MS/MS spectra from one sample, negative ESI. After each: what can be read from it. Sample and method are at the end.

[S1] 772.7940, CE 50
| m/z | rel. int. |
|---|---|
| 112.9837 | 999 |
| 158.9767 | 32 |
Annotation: No confident match or formula.

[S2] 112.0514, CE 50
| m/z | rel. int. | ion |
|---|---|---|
| 58.0294 | 35 | C2H4NO- |
| 67.0299 | 172 | C3H3N2- |
| 68.0013 | 698 | C2N2O-• |
| 68.9953 | 25 |  |
| 69.0092 | 72 | C2HN2O- |
| 83.0248 | 88 | C3H3N2O- |
| 110.0357 | 43 |  |
| 112.0514 | 999 | precursor |
Annotation: Likely formula C4H7N3O ([M-H]-, ion C4H6N3O-).
Structure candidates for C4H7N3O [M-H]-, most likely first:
  Creatinine, CN1CC(=O)NC1=N 0.32
  3-cyano-1,1-dimethylurea, CN(C)C(=O)NC#N 0.20
  none of these 0.48

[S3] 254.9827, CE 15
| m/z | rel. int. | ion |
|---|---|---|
| 96.9601 | 38 | HO4S- |
| 99.0087 | 49 | C4H3O3- |
| 173.0093 | 29 | C6H5O6- |
| 175.0249 | 675 | C6H7O6- |
| 254.9819 | 999 | precursor |
Annotation: Likely formula C6H8O9S ([M-H]-, ion C6H7O9S-).
Structure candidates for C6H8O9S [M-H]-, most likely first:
  ascorbic acid 2-sulfate, O=C1OC(C(O)CO)C(O)=C1OS(=O)(=O)O 0.26
  Ascorbic acid 3-sulfate, O=C1OC(C(O)CO)C(OS(=O)(=O)O)=C1O 0.08
  none of these 0.66

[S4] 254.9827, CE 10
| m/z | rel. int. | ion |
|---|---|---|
| 75.0086 | 11 | C2H3O3- |
| 96.9600 | 13 | HO4S- |
| 99.0087 | 12 | C4H3O3- |
| 135.0299 | 6 | C4H7O5- |
| 173.0092 | 11 | C6H5O6- |
| 175.0249 | 129 | C6H7O6- |
| 254.9819 | 999 | precursor |
Annotation: Likely formula C6H8O9S ([M-H]-, ion C6H7O9S-).
Structure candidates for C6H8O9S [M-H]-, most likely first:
  ascorbic acid 2-sulfate, O=C1OC(C(O)CO)C(O)=C1OS(=O)(=O)O 0.26
  Ascorbic acid 3-sulfate, O=C1OC(C(O)CO)C(OS(=O)(=O)O)=C1O 0.08
  none of these 0.66

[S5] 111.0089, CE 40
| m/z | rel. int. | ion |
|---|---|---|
| 67.0188 | 999 | C4H3O- |
| 95.9344 | 711 |  |
| 111.0087 | 250 | precursor |
Annotation: Likely formula C5H4O3 ([M-H]-, ion C5H3O3-).
Structure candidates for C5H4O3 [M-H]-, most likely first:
  Citraconic anhydride, CC1=CC(=O)OC1=O 0.14
  2-Furoic acid, O=C(O)c1ccco1 0.03
  4-hydroxy-5-methylidenefuran-2-one, C=C1OC(=O)C=C1O 0.03
  none of these 0.80

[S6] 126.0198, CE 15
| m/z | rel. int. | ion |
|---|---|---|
| 82.0297 | 999 | C4H4NO- |
| 126.0197 | 141 | precursor |
Annotation: Likely formula C5H5NO3 ([M-H]-, ion C5H4NO3-).

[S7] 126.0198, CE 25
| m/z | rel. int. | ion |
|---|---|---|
| 82.0297 | 999 | C4H4NO- |
Annotation: Likely formula C5H5NO3 ([M-H]-, ion C5H4NO3-).

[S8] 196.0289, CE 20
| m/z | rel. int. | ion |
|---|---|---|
| 79.9572 | 9 |  |
| 80.9651 | 12 | HO3S- |
| 88.0404 | 5 |  |
| 106.9808 | 27 | C2H3O3S- |
| 110.0724 | 18 |  |
| 124.0074 | 160 | C2H6NO3S- |
| 152.0024 | 133 | C3H6NO4S- |
| 154.0623 | 14 |  |
| 196.0286 | 999 | precursor |
Annotation: Likely formula C5H11NO5S ([M-H]-, ion C5H10NO5S-). Class: Organic sulfonic acids and derivatives.
Structure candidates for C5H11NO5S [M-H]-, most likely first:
  2-(2-hydroxypropanoylamino)ethanesulfonic acid, CC(O)C(=O)NCCS(=O)(=O)O (in silico) 0.23
  none of these 0.77

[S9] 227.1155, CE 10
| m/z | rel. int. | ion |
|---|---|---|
| 112.0516 | 10 | C4H6N3O- |
| 181.0719 | 27 | C7H9N4O2- |
| 209.1047 | 107 | C9H13N4O2- |
| 227.1149 | 999 | precursor |
Annotation: Likely formula C9H16N4O3 ([M-H]-, ion C9H15N4O3-).
Structure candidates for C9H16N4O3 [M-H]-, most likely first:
  CC1NC(=NCCCC(N)C(=O)O)N=C1O 0.36
  none of these 0.64

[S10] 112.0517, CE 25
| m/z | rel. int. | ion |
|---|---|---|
| 58.0297 | 6 | C2H4NO- |
| 68.0015 | 59 | C2N2O-• |
| 69.0093 | 7 | C2HN2O- |
| 83.0250 | 5 | C3H3N2O- |
| 110.0360 | 11 |  |
| 112.0515 | 999 | precursor |
Annotation: Likely formula C4H7N3O ([M-H]-, ion C4H6N3O-).
Structure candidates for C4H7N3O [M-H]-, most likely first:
  Creatinine, CN1CC(=O)NC1=N 0.33
  3-cyano-1,1-dimethylurea, CN(C)C(=O)NC#N 0.20
  none of these 0.47

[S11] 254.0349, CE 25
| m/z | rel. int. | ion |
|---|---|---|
| 98.0246 | 102 | C4H4NO2- |
| 124.0073 | 999 | C2H6NO3S- |
| 124.0402 | 46 | C6H6NO2- |
| 125.0435 | 38 |  |
| 154.0621 | 109 |  |
| 175.0248 | 86 | C6H7O6- |
| 254.0343 | 261 | precursor |
Annotation: Likely formula C7H13NO7S ([M-H]-, ion C7H12NO7S-).
Structure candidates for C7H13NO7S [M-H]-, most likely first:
  O=C(O)CCC(O)C(=O)NCCS(=O)(=O)O (in silico) 0.08
  2-(2-sulfoethylamino)pentanedioic acid, O=C(O)CCC(NCCS(=O)(=O)O)C(=O)O 0.03
  none of these 0.89

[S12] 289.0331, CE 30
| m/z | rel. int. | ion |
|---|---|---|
| 191.0555 | 999 | C7H11O6- |
| 192.0590 | 61 |  |
| 211.0358 | 41 |  |
Annotation: Likely formula C7H15O10P ([M-H]-, ion C7H14O10P-). Class: Organooxygen compounds.
Structure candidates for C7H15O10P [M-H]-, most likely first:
  O=C(O)C(O)CC(O)C(O)C(O)COP(=O)(O)O (in silico) 0.14
  CC(O)(C(=O)O)C(O)C(O)C(O)COP(=O)(O)O (in silico) 0.07
  none of these 0.79

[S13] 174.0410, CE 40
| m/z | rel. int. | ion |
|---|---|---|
| 58.0298 | 54 | C2H4NO- |
| 88.0405 | 149 | C3H6NO2- |
| 94.0297 | 999 | C5H4NO- |
Annotation: Likely formula C6H9NO5 ([M-H]-, ion C6H8NO5-). Class: Carboxylic acids and derivatives.
Structure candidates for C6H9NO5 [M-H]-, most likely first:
  O=C1NC2OCC(O)C(O)C2O1 0.10
  none of these 0.90

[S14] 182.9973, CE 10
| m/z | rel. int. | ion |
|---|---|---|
| 96.9601 | 613 | HO4S- |
| 140.0355 | 33 |  |
| 182.9972 | 999 | precursor |
Annotation: Likely formula C4H8O6S ([M-H]-, ion C4H7O6S-). Class: Organic sulfuric acids and derivatives.
Structure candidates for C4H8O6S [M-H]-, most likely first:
  4-(sulfooxy)butanoic acid, O=C(O)CCCOS(=O)(=O)O 0.10
  none of these 0.90

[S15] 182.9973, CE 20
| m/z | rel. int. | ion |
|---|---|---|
| 96.9600 | 999 | HO4S- |
| 103.0401 | 33 |  |
| 140.0356 | 38 |  |
| 182.9973 | 112 | precursor |
Annotation: Likely formula C4H8O6S ([M-H]-, ion C4H7O6S-).
Structure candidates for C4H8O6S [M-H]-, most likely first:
  4-(sulfooxy)butanoic acid, O=C(O)CCCOS(=O)(=O)O 0.10
  none of these 0.90

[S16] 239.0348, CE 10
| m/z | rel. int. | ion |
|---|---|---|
| 124.0070 | 689 | C2H6NO3S- |
| 239.0342 | 999 | precursor |
Annotation: Likely formula C6H12N2O6S ([M-H]-, ion C6H11N2O6S-). Class: Carboxylic acids and derivatives.
Structure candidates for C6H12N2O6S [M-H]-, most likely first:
  O=C(O)CNCC(=O)NCCS(=O)(=O)O (in silico) 0.07
  2-amino-4-oxo-4-(2-sulfoethylamino)butanoic acid, NC(CC(=O)NCCS(=O)(=O)O)C(=O)O 0.05
  3-amino-4-oxo-4-(2-sulfoethylamino)butanoic acid, NC(CC(=O)O)C(=O)NCCS(=O)(=O)O 0.05
  none of these 0.83

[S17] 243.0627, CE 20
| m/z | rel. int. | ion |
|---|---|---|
| 110.0247 | 65 | C5H4NO2- |
| 111.0200 | 35 | C4H3N2O2- |
| 140.0354 | 51 | C6H6NO3- |
| 153.0305 | 999 | C6H5N2O3- |
| 183.0414 | 114 | C7H7N2O4- |
| 243.0627 | 47 | precursor |
Annotation: [M-H]- of Pseudouridine (C9H12N2O6); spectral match. OCC1OC(c2cnc(O)nc2O)C(O)C1O. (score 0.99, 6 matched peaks).

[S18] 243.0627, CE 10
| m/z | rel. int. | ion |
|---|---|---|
| 153.0305 | 999 | C6H5N2O3- |
| 183.0414 | 143 | C7H7N2O4- |
| 243.0628 | 626 | precursor |
Annotation: Ion formula C9H11N2O6-; adduct and structure open.

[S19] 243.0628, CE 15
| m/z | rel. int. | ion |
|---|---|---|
| 153.0307 | 999 | C6H5N2O3- |
| 183.0417 | 131 | C7H7N2O4- |
| 243.0633 | 66 | precursor |
Annotation: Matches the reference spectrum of Pseudouridine. Formula C9H12N2O6, ion [M-H]-, structure OCC1OC(c2cnc(O)nc2O)C(O)C1O.

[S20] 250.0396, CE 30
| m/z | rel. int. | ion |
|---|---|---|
| 58.9957 | 423 | C2H3S- |
| 74.0066 | 154 | C2H4NS- |
| 84.0451 | 39 |  |
| 86.0244 | 30 |  |
| 98.0608 | 37 |  |
| 116.0172 | 999 | C4H6NOS- |
| 120.9962 | 70 | C3H5O3S- |
| 124.0401 | 37 |  |
| 128.0350 | 98 | C5H6NO3- |
| 178.0178 | 44 | C5H8NO4S- |
Annotation: Likely formula C8H13NO6S ([M-H]-, ion C8H12NO6S-). Class: Carboxylic acids and derivatives.
Structure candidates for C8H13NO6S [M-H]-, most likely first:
  2-acetamido-3-(2-carboxyethylsulfinyl)propanoic acid, CC(=O)NC(CS(=O)CCC(=O)O)C(=O)O 0.10
  none of these 0.90

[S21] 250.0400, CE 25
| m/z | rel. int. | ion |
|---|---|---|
| 58.9960 | 333 | C2H3S- |
| 74.0069 | 79 | C2H4NS- |
| 84.0454 | 31 |  |
| 116.0175 | 999 | C4H6NOS- |
| 120.9964 | 107 | C3H5O3S- |
| 128.0352 | 123 | C5H6NO3- |
| 142.0509 | 32 |  |
| 178.0180 | 126 | C5H8NO4S- |
| 223.9879 | 90 |  |
Annotation: Likely formula C8H13NO6S ([M-H]-, ion C8H12NO6S-). Class: Carboxylic acids and derivatives.
Structure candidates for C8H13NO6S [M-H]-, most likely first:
  2-acetamido-3-(2-carboxyethylsulfinyl)propanoic acid, CC(=O)NC(CS(=O)CCC(=O)O)C(=O)O 0.10
  none of these 0.90

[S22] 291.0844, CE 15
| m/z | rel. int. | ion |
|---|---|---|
| 84.0090 | 59 | C3H2NO2- |
| 155.0462 | 45 | C6H7N2O3- |
| 174.0408 | 41 | C6H8NO5- |
| 245.0781 | 999 | C9H13N2O6- |
Annotation: Ion formula C10H15N2O8-; adduct and structure open.

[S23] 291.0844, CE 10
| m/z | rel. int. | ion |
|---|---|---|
| 245.0781 | 999 | C9H13N2O6- |
| 291.0842 | 38 | precursor |
Annotation: Ion formula C10H15N2O8-; adduct and structure open.

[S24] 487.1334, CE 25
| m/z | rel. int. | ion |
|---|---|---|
| 96.9599 | 60 |  |
| 153.0305 | 357 | C6H5N2O3- |
| 173.9866 | 141 |  |
| 183.0410 | 49 | C7H7N2O4- |
| 243.0624 | 999 | C9H11N2O6- |
Annotation: Ion formula C18H23N4O12-; adduct and structure open. Class: Nucleoside and nucleotide analogues. Another ion of the same compound would help confirm this.

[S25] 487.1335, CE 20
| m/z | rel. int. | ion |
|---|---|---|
| 96.9599 | 52 |  |
| 153.0305 | 130 | C6H5N2O3- |
| 173.9866 | 89 |  |
| 243.0624 | 999 | C9H11N2O6- |
Annotation: Ion formula C18H23N4O12-; adduct and structure open. Class: Nucleoside and nucleotide analogues. Another ion of the same compound would help confirm this.

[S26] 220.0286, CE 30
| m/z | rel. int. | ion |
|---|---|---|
| 58.9955 | 999 | C2H3S- |
| 68.0500 | 108 | C4H6N- |
| 70.9955 | 187 | C3H3S- |
| 72.0033 | 50 |  |
| 72.9986 | 136 |  |
| 73.0112 | 133 | C3H5S- |
| 78.9584 | 35 |  |
| 82.0656 | 160 | C5H8N- |
| 86.0064 | 89 | C3H4NS- |
| 86.0242 | 197 | C3H4NO2- |
| 98.0242 | 63 | C4H4NO2- |
| 114.0377 | 369 | C5H8NS- |
| 114.9853 | 226 | C4H3O2S- |
| 124.0398 | 61 | C6H6NO2- |
| 126.0555 | 60 | C6H8NO2- |
| 160.8414 | 67 |  |
| 176.0382 | 40 | C6H10NO3S- |
| 220.0282 | 56 | precursor |
Annotation: Likely formula C7H11NO5S ([M-H]-, ion C7H10NO5S-). Class: Carboxylic acids and derivatives.
Structure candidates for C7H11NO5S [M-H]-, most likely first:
  1-oxo-1,4-thiazepane-3,5-dicarboxylic acid, O=C(O)C1CCS(=O)CC(C(=O)O)N1 0.17
  none of these 0.83

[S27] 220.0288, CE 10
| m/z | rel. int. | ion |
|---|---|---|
| 58.9957 | 40 | C2H3S- |
| 82.0658 | 36 | C5H8N- |
| 86.0244 | 25 | C3H4NO2- |
| 114.0379 | 67 | C5H8NS- |
| 114.9855 | 12 | C4H3O2S- |
| 124.0400 | 9 | C6H6NO2- |
| 126.0556 | 20 | C6H8NO2- |
| 132.0485 | 13 | C5H10NOS- |
| 158.0276 | 5 |  |
| 176.0384 | 141 | C6H10NO3S- |
| 176.8604 | 8 |  |
| 177.0419 | 6 |  |
| 220.0284 | 999 | precursor |
Annotation: Likely formula C7H11NO5S ([M-H]-, ion C7H10NO5S-). Class: Carboxylic acids and derivatives.
Structure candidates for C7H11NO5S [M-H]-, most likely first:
  1-oxo-1,4-thiazepane-3,5-dicarboxylic acid, O=C(O)C1CCS(=O)CC(C(=O)O)N1 0.46
  none of these 0.54

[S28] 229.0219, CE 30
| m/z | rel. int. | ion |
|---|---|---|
| 96.0200 | 40 | C3H2N3O- |
| 98.0356 | 34 |  |
| 99.0196 | 318 | C3H3N2O2- |
| 124.0149 | 91 | C4H2N3O2- |
| 141.0415 | 49 | C4H5N4O2- |
| 142.0255 | 999 | C4H4N3O3- |
| 167.0208 | 137 | C5H3N4O3- |
Annotation: Likely formula C6H6N4O6 ([M-H]-, ion C6H5N4O6-).

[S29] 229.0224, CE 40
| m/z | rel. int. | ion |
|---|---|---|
| 71.0250 | 35 |  |
| 96.0202 | 197 | C3H2N3O- |
| 97.0043 | 58 | C3HN2O2- |
| 98.0359 | 88 | C3H4N3O- |
| 99.0087 | 262 | C4H3O3- |
| 99.0199 | 999 | C3H3N2O2- |
| 114.0560 | 44 |  |
| 124.0152 | 273 | C4H2N3O2- |
| 124.9992 | 56 | C4HN2O3- |
| 142.0257 | 987 | C4H4N3O3- |
| 167.0211 | 131 | C5H3N4O3- |
Annotation: Likely formula C6H6N4O6 ([M-H]-, ion C6H5N4O6-).

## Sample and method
Study organism: Homo sapiens
Project: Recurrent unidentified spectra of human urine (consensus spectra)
